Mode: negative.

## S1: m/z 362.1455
VS (60-100%): 59.014 [C2H3O2-],140.072 [C7H10NO2-] | M (5-25%): 80.965,71.014 [C3H3O2-],101.024 [C4H5O3-] | W (0-5%): 257.128,61.988,79.957,96.960,89.024,141.075,138.056,113.024,119.035,85.030,243.135,178.051,60.017,73.029,108.046,163.040,176.037,229.018,183.103,189.018,209.082,87.009,119.050
Result: Composition C15H24NO9-; not identified further. Confidence 0.95. Energy setting: 27.5.

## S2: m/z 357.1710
VS (60-100%): 357.171 [C21H25O5- precursor] | S (25-60%): 283.134 [C18H19O3-] | M (5-25%): 253.087 [C16H13O3-],241.086,121.029 [C7H5O2-],213.092 [C14H13O2-],243.103 [C15H15O3-],281.119 [C18H17O3-],240.115,299.129 [C18H19O4-],317.211 | W (0-5%): 239.144 [C17H19O-],295.227,199.076 [C13H11O2-],267.103 [C17H15O3-],284.138,185.061 [C12H9O2-],228.079,242.094,255.139,282.124,186.068,327.160,227.071 [C14H11O3-],59.014 [C2H3O2-],171.046 [C11H7O2-],215.107,254.093
Result: Composition C21H25O5-; not identified further. Confidence 1.00. Energy setting: 27.5.

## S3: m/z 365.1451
VS (60-100%): 115.076 [C6H11O2-] | S (25-60%): 365.145 [C15H25O10- precursor] | M (5-25%): 113.025 [C5H5O3-],85.030 [C4H5O2-],75.009 [C2H3O3-],249.062 [C9H13O8-],59.014 [C2H3O2-],71.014 [C3H3O2-],99.009 [C4H3O3-],87.009 [C3H3O3-] | W (0-5%): 116.080,72.993,95.014,89.024,117.019,231.051,175.025,347.134,267.072,101.061,115.004,129.019,203.072,103.004,73.030,57.035,68.998,96.960
Result: C15H25O10-; most likely C15H26O10 as [M-H]-. No structure assigned. Likely class: Fatty Acyls. Confidence 0.99. Energy setting: 27.5.

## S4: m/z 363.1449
VS (60-100%): 85.030 [C4H5O2-] | S (25-60%): 215.108 [C14H15O2-],233.118 [C14H17O3-] | M (5-25%): 57.034 [C3H5O-],203.108 [C13H15O2-],319.191,173.097 [C12H13O-],96.960,145.066 [C10H9O-],197.096,59.014 [C2H3O2-] | W (0-5%): 157.066 [C11H9O-],185.097 [C13H13O-],216.111,259.096,234.121,277.107,218.095,159.045,176.041,320.195,304.237,81.035,216.078,301.918,122.903
Result: C19H23O7-; most likely C19H24O7 as [M-H]-. No structure assigned. Confidence 0.99. Energy setting: 27.5.

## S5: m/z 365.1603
VS (60-100%): 87.045 [C4H7O2-] | S (25-60%): 215.108 [C14H15O2-],233.118 [C14H17O3-] | M (5-25%): 57.035 [C3H5O-],203.108 [C13H15O2-],173.097 [C12H13O-],145.066 [C10H9O-],216.111,259.098 [C15H15O4-],197.097 [C14H13O-],96.960,157.066 [C11H9O-] | W (0-5%): 277.108,88.049,200.085,117.071,185.061,234.121,161.097,185.097,171.082,85.029,204.078,158.074,97.922,133.066,163.076,50.902
Result: Composition C19H25O7-; not identified further. Likely class: Prenol lipids. Confidence 0.99. Energy setting: 27.5.

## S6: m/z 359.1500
VS (60-100%): 99.045 [C5H7O2-] | M (5-25%): 215.107,185.097 [C13H13O-],79.055 [C6H7-],197.097 [C14H13O-],203.108 [C13H15O2-] | W (0-5%): 135.081 [C9H11O-],107.050,149.061,182.073,329.139,100.048,247.097,143.087,123.045,95.050,229.087,70.952,121.066,109.066,151.076,344.053,173.060,216.111,201.092,81.035,157.102,147.082
Result: C20H23O6-; most likely C20H24O6 as [M-H]-. No structure assigned. Confidence 0.99. Energy setting: 27.5.

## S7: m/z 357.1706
VS (60-100%): 357.170 [C21H25O5- precursor] | M (5-25%): 328.168 [C20H24O4-•],328.131,229.087 [C14H13O3-],327.124,313.181,271.134 [C17H19O3-],201.055 [C12H9O3-],329.175 | W (0-5%): 173.060 [C11H9O2-],121.030 [C7H5O2-],299.129,199.076 [C13H11O2-],185.061 [C12H9O2-],201.091,213.092 [C14H13O2-],215.070,200.047,172.053 [C11H8O2-•],300.136,202.062,272.141,171.045 [C11H7O2-],215.107,83.050 [C5H7O-],298.159 [C19H22O3-•],187.075,228.080 [C14H12O3-•]
Result: Composition C21H25O5-; not identified further. Confidence 0.94. Energy setting: 27.5.

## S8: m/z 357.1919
VS (60-100%): 59.014 [C2H3O2-] | M (5-25%): 181.123 [C11H17O2-],225.113 [C12H17O4-],71.014 [C3H3O2-] | W (0-5%): 315.180,101.024,85.029,161.045,180.066,313.119,73.029,149.045,113.024,106.066,182.127,163.112,96.960,226.117,120.996,118.066,89.025,85.034,151.040,118.020,203.801
Result: C18H29O7-; most likely C18H30O7 as [M-H]-. No structure assigned. Confidence 0.93. Energy setting: 27.5.

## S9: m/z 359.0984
VS (60-100%): 197.045 [C9H9O5-] | S (25-60%): 138.032 [C7H6O3-•],123.009,182.022 [C8H6O5-•] | M (5-25%): 153.056 [C8H9O3-],166.999,198.049 | W (0-5%): 95.014,359.098 [C15H19O10- precursor],59.014,197.082,183.025,182.059,137.024,138.056,87.009,71.014,139.036,124.012
Result: C15H19O10-; most likely C15H20O10 as [M-H]-. No structure assigned. Likely class: Tannins. Confidence 0.99. Energy setting: 27.5.

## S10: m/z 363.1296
VS (60-100%): 267.072 [C9H15O9-],363.130 [C15H23O10- precursor],113.061 [C6H9O2-],59.014 [C2H3O2-],113.024 [C5H5O3-],249.062 [C9H13O8-] | S (25-60%): 85.030 [C4H5O2-],71.014 [C3H3O2-],75.009 [C2H3O3-] | M (5-25%): 89.025 [C3H5O3-],99.009 [C4H3O3-],87.009 [C3H3O3-],101.024 [C4H5O3-],95.014 [C5H3O2-],96.960,72.993 [C2HO3-],321.156,80.965,287.104,117.019 [C4H5O4-],268.076,73.030 [C3H5O2-],57.034 [C3H5O-],231.051 [C9H11O7-],115.003 [C4H3O4-],175.025 [C6H7O6-],83.014 [C4H3O2-] | W (0-5%): 129.020 [C5H5O4-]
Result: Composition C15H23O10-; not identified further. Confidence 1.00. Energy setting: 27.5.

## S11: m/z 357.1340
VS (60-100%): 151.040 [C8H7O3-],136.017 [C7H4O3-•] | M (5-25%): 357.134 [C20H21O6- precursor],121.030 [C7H5O2- from *c1ccc(O)c(OC)c1],152.043 | W (0-5%): 342.111,122.038,137.021,59.014,108.022,93.035,162.032,175.076,160.053,163.040 [C9H7O3-],177.056 [C10H9O3-],85.030,134.037,189.056
Result: pinoresinol, C20H22O6, [M-H]-, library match (level 2). SMILES COc1cc(C2OCC3C(c4ccc(O)c(OC)c4)OCC23)ccc1O. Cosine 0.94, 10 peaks. Energy setting: 27.5.

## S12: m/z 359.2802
VS (60-100%): 59.014 [C2H3O2-],359.280 [C20H39O5- precursor] | M (5-25%): 85.030 [C4H5O2-],255.233 | W (0-5%): 323.258,329.031,60.017,344.053,183.139,225.222
Result: C20H39O5-; most likely C20H40O5 as [M-H]-. No structure assigned. Likely class: Fatty Acyls. Confidence 0.98. Energy setting: 27.5.

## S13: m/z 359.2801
VS (60-100%): 59.014 [C2H3O2-],359.280 [C20H39O5- precursor] | M (5-25%): 85.030 [C4H5O2-],255.233 [C16H31O2-] | W (0-5%): 329.029,341.268,344.054,61.988,227.129,57.034,225.222
Result: C20H39O5-; most likely C20H40O5 as [M-H]-. No structure assigned. Likely class: Fatty Acyls. Confidence 0.98. Energy setting: 27.5.

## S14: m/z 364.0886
VS (60-100%): 61.988 | W (0-5%): 96.960,59.014 [C2H3O2-],80.965,139.040,71.014,101.024,117.035,119.050,89.024
Result: The ion is best explained as C13H18NO11-. Energy setting: 27.5.

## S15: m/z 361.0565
VS (60-100%): 117.035 [C8H5O-] | S (25-60%): 302.043,171.045 [C11H7O2-],361.056 [C17H13O9- precursor],285.040,182.022 [C8H6O5-•],270.016,129.035 [C9H5O-] | M (5-25%): 161.025 [C9H5O3-],159.045 [C10H7O2-],243.030,123.009,140.012 [C6H4O4-•],187.040 [C11H7O3-],163.040 [C9H7O3-],119.050 [C8H7O-],145.029 [C9H5O2-],61.988,242.022,199.038,153.020 [C7H5O4-],181.014 [C8H5O5-],203.034,274.048 [C14H10O6-•],317.065,124.988,155.035 [C7H7O4-],215.035 [C12H7O4-]
Result: Composition C17H13O9-; not identified further. Confidence 0.99. Energy setting: 27.5.

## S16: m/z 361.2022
VS (60-100%): 361.202 [C21H29O5- precursor] | S (25-60%): 287.165 [C18H23O3-],231.139 [C15H19O2-],259.170 [C17H23O2-] | M (5-25%): 216.116 [C14H16O2-•],243.139,190.100 [C12H14O2-•],203.108 [C13H15O2-],217.123,189.092 [C12H13O2-],343.191,272.142 [C17H20O3-•],99.045 [C5H7O2-],317.175,175.076 [C11H11O2-],244.146,162.069 [C10H10O2-•],333.207 [C20H29O4-],218.095 [C13H14O3-•],219.139,97.066 [C6H9O-],191.108 [C12H15O2-],201.092 [C13H13O2-],202.099,305.176 [C18H25O4-],299.165,288.169,174.068 [C11H10O2-•]
Result: Composition C21H29O5-; not identified further. Confidence 1.00. Energy setting: 27.5.

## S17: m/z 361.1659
VS (60-100%): 99.045 [C5H7O2-] | M (5-25%): 304.138,231.139 [C15H19O2-],287.165,259.170,216.115,243.139 [C16H19O2-],343.192,190.100,203.108 [C13H15O2-] | W (0-5%): 189.092 [C12H13O2-],217.122,218.094,175.076,97.066,162.068,204.048,331.191,228.115,278.122,201.092,163.077,202.099,317.175,100.049,176.084,188.084,191.107
Result: C20H25O6-; most likely C20H26O6 as [M-H]-. No structure assigned. Confidence 0.96. Energy setting: 27.5.

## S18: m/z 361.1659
VS (60-100%): 99.045 [C5H7O2-],231.139 [C15H19O2-],287.165 [C18H23O3-] | S (25-60%): 216.116 [C14H16O2-•],259.171 [C17H23O2-],243.139,190.100 [C12H14O2-•],203.108 [C13H15O2-] | M (5-25%): 189.092,217.123,343.190,175.076 [C11H11O2-],218.095 [C13H14O3-•],272.143 [C17H20O3-•],244.144,97.066 [C6H9O-],317.175,162.068 [C10H10O2-•],333.206,191.107,219.138,317.211,288.170,149.060 [C9H9O2-],201.092,73.029 [C3H5O2-],176.083,215.108 [C14H15O2-]
Result: C20H25O6-; most likely C20H26O6 as [M-H]-. No structure assigned. Confidence 0.98. Energy setting: 27.5.

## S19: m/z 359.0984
VS (60-100%): 135.045 [C8H7O2-] | M (5-25%): 297.098 | W (0-5%): 136.049,197.046 [C9H9O5-],109.029,59.014,298.102,217.003,134.037,197.082,182.058,71.014,138.032,179.034
Result: C15H19O10-; most likely C15H20O10 as [M-H]-. No structure assigned. Likely class: Organooxygen compounds. Confidence 0.99. Energy setting: 27.5.

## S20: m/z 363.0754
VS (60-100%): 363.075 [C14H19O9S- precursor],96.960 [HO4S-] | M (5-25%): 59.014 [C2H3O2-] | W (0-5%): 79.957,80.965 [HO3S-],241.002 [C6H9O8S-],71.014,101.024,180.981,150.970,85.029,89.024,122.976,138.971
Result: C14H19O9S-; most likely C14H20O9S as [M-H]-. No structure assigned. Confidence 0.99. Energy setting: 27.5.
Structure candidates for C14H20O9S [M-H]-, most likely first: O=S(=O)(O)OC1C(OCCc2ccccc2)OC(CO)C(O)C1O (in silico), p=0.09 | O=S(=O)(O)OC1C(O)C(CO)OC(OCCc2ccccc2)C1O (in silico), p=0.04 | not listed, p=0.87

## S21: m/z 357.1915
VS (60-100%): 59.014 [C2H3O2-] | M (5-25%): 99.045 [C5H7O2-],71.014 [C3H3O2-] | W (0-5%): 315.180,253.180,73.029,297.170,181.123,225.112,101.024,85.029,120.996,161.045,110.070,57.034,198.826,60.017,192.194
Result: C18H29O7-; most likely C18H30O7 as [M-H]-. No structure assigned. Confidence 0.95. Energy setting: 27.5.

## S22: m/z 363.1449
VS (60-100%): 85.029 [C4H5O2-] | S (25-60%): 215.107,233.118 | M (5-25%): 57.034 [C3H5O-],203.108 [C13H15O2-],173.097 [C12H13O-],145.066 [C10H9O-],71.014 [C3H3O2-],363.144 [C19H23O7- precursor],189.055 [C11H9O3-],99.045 [C5H7O2-],157.066 [C11H9O-],135.082 [C9H11O-],197.097 [C14H13O-],259.098 [C15H15O4-],109.066 [C7H9O-],107.050 [C7H7O-],97.029 [C5H5O2-],175.076 [C11H11O2-],229.123 [C15H17O2-],149.060 [C9H9O2-],121.066 [C8H9O-] | W (0-5%): 133.066 [C9H9O-],283.134 [C18H19O3-],345.134,125.024 [C6H5O3-],177.092 [C11H13O2-],95.050 [C6H7O-]
Result: C19H23O7-; most likely C19H24O7 as [M-H]-. No structure assigned. Confidence 0.95. Energy setting: 27.5.

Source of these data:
Organism listed for the study: Helianthus annuus
Mass spectrometer: Q Exactive
Study: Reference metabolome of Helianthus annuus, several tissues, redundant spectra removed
